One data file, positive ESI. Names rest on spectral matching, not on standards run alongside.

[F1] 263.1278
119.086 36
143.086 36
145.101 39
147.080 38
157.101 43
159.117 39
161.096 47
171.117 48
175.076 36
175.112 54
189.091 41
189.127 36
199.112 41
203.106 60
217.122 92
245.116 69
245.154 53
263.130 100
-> C15H18O4, [M+H]+: CC1C(=O)OC2C3=C(CO)C(=O)C=CC3(C)CCC12 or an isomer (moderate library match). Alternative with the same formula: 9-(hydroxymethyl)-3,6-dimethyl-3,3a,4,5,9a,9b-hexahydroazuleno[4,5-b]furan-2,7-dione (CC1=C2C(=O)C=C(CO)C2C2OC(=O)C(C)C2CC1). tR 0.1 min.
Peak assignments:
- m/z 263.130 precursor
- m/z 245.116 C15H17O3+
- m/z 217.122 C14H17O2+
- m/z 203.106 C13H15O2+
- m/z 199.112 C14H15O+
- m/z 189.127 C13H17O+
- m/z 189.091 C12H13O2+
- m/z 175.112 C12H15O+
- m/z 175.076 C11H11O2+
- m/z 171.117 C13H15+
- m/z 161.096 C11H13O+
- m/z 157.101 C12H13+
- m/z 147.080 C10H11O+
- m/z 145.101 C11H13+
- m/z 143.086 C11H11+
- m/z 119.086 C9H11+

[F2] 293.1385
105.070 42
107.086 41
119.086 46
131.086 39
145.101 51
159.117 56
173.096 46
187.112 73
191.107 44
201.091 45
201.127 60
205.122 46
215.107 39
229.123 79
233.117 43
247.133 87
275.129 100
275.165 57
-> Unassigned. tR 0.4 min.

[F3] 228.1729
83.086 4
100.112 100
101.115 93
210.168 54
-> No confident match or formula. tR 2.8 min.

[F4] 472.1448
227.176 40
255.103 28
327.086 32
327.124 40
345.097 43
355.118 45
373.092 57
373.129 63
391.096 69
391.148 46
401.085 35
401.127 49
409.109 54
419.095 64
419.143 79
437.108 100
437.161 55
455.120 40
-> Ion formula C20H26NO12+; adduct and structure open. tR 2.9 min.
Peak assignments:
- m/z 437.108 C20H21O11+
- m/z 419.143 C17H25NO11+•
- m/z 373.092 C19H17O8+
- m/z 345.097 C18H17O7+
- m/z 327.124 C19H19O5+
- m/z 327.086 C18H15O6+

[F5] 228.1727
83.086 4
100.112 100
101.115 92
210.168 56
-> No confident match or formula. tR 3.0 min.

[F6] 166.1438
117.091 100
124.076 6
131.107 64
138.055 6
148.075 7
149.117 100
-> Likely formula C7H16O3 ([M+NH4]+, ion C7H20NO3+). tR 3.2 min.
Peak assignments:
- m/z 149.117 C7H17O3+
- m/z 131.107 C7H15O2+
- m/z 117.091 C6H13O2+

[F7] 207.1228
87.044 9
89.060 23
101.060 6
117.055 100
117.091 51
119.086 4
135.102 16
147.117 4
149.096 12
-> Likely formula C9H18O5 ([M+H]+, ion C9H19O5+). tR 3.8 min.
Peak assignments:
- m/z 135.102 C6H15O3+
- m/z 117.091 C6H13O2+
- m/z 117.055 C5H9O3+
- m/z 101.060 C5H9O2+
- m/z 89.060 C4H9O2+
- m/z 87.044 C4H7O2+

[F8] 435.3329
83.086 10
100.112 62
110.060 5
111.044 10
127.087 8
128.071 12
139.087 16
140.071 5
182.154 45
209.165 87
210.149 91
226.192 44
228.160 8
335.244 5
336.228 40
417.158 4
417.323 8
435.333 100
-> Tentative composition C24H43N4O3+. tR 4.7 min.
Peak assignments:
- m/z 435.333 precursor
- m/z 417.323 C24H41N4O2+
- m/z 336.228 C18H30N3O3+
- m/z 335.244 C18H31N4O2+
- m/z 228.160 C12H22NO3+
- m/z 226.192 C12H24N3O+
- m/z 210.149 C12H20NO2+
- m/z 209.165 C12H21N2O+
- m/z 182.154 C11H20NO+
- m/z 140.071 C7H10NO2+
- m/z 139.087 C7H11N2O+
- m/z 128.071 C6H10NO2+
- m/z 127.087 C6H11N2O+
- m/z 111.044 C6H7O2+
- m/z 110.060 C6H8NO+
- m/z 100.112 C6H14N+
- m/z 83.086 C6H11+

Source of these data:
Source given for the study: environmental samples
MS platform: Q Exactive
Preparation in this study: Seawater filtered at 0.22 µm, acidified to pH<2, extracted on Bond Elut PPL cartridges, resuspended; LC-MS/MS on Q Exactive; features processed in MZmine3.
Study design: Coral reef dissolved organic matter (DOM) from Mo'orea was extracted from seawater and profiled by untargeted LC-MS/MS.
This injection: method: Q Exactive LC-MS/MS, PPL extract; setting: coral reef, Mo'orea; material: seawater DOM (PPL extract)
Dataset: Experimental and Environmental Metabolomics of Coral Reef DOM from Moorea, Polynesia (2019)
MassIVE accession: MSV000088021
